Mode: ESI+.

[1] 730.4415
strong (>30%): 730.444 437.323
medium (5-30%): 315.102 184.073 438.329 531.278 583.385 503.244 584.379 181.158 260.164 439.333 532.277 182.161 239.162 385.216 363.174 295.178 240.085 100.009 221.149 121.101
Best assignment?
Formula only (level 4): ion C41H65NO8P+; adduct uncertain. Observed at 494 s.
Annotated peaks: m/z 730.444 precursor; m/z 532.277 C29H43NO6P+; m/z 437.323 C26H45O5+; m/z 315.102 C21H15O3+; m/z 260.164 C16H22NO2+; m/z 240.085 C11H14NO5+; m/z 239.162 C14H23O3+; m/z 184.073 C5H15NO4P+; m/z 181.158 C12H21O+; m/z 121.101 C9H13+

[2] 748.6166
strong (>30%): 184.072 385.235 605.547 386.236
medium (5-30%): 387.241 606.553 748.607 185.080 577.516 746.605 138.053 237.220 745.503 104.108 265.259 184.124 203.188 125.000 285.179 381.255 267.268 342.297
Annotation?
Level 3: PC O-34:0 | C42H86NO7P | [M+H]+. Sum composition; the individual chains are not resolved. Observed at 550 s.
Annotated peaks: m/z 605.547 C39H73O4+; m/z 342.297 C20H40NO3+; m/z 285.179 C12H30O5P+; m/z 267.268 C18H35O+; m/z 237.220 C16H29O+; m/z 185.080 C9H13O4+; m/z 184.072 C5H15NO4P+; m/z 125.000 C2H6O4P+

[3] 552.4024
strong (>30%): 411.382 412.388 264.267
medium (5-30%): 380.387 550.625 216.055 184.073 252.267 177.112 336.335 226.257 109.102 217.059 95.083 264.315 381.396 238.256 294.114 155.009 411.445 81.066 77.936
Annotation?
Tentative composition C28H59NO7P+. Likely class: Glycerophospholipids. Observed at 558 s.
Annotated peaks: m/z 411.382 C26H51O3+; m/z 380.387 C25H50NO+; m/z 264.267 C18H34N+; m/z 252.267 C17H34N+; m/z 184.073 C5H15NO4P+; m/z 155.009 C3H8O5P+; m/z 109.102 C8H13+

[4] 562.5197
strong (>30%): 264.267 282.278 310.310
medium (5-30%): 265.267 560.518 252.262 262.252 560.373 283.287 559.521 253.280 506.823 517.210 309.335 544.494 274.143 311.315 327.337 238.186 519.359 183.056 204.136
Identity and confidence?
Level 3: Cer 18:1;O2/18:2 | C36H67NO3 | [M+H]+. Observed at 691 s.
Annotated peaks: m/z 310.310 C20H40NO+; m/z 282.278 C18H36NO+; m/z 264.267 C18H34N+; m/z 262.252 C18H32N+; m/z 204.136 C13H18NO+

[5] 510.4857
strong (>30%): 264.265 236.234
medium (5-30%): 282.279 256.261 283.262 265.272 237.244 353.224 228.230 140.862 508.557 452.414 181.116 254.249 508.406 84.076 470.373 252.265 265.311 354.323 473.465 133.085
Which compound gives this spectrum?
Cer 32:1;O2, C32H63NO3, [M+H]+; ceramide by its class-specific fragments. Sum composition; the individual chains are not resolved. Observed at 681 s.
Annotated peaks: m/z 283.262 C18H35O2+; m/z 282.279 C18H36NO+; m/z 264.265 C18H34N+; m/z 256.261 C16H34NO+; m/z 228.230 C14H30NO+

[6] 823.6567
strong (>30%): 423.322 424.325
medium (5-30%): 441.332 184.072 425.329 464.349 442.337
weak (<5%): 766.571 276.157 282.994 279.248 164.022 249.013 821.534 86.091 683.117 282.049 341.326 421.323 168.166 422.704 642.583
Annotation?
The ion is C54H88NaO4+. Likely class: Steroids and steroid derivatives. Observed at 573 s.

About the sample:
Species named by the depositors: Homo sapiens
Mass spectrometer: maXis
Preparation in this study: Sputum-derived communities cultured in tubes, sectioned by depth, extracted with solvent; LC-MS/MS on a Bruker maXis.
Sample: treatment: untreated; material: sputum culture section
Data set: 3D WinCF Tubes
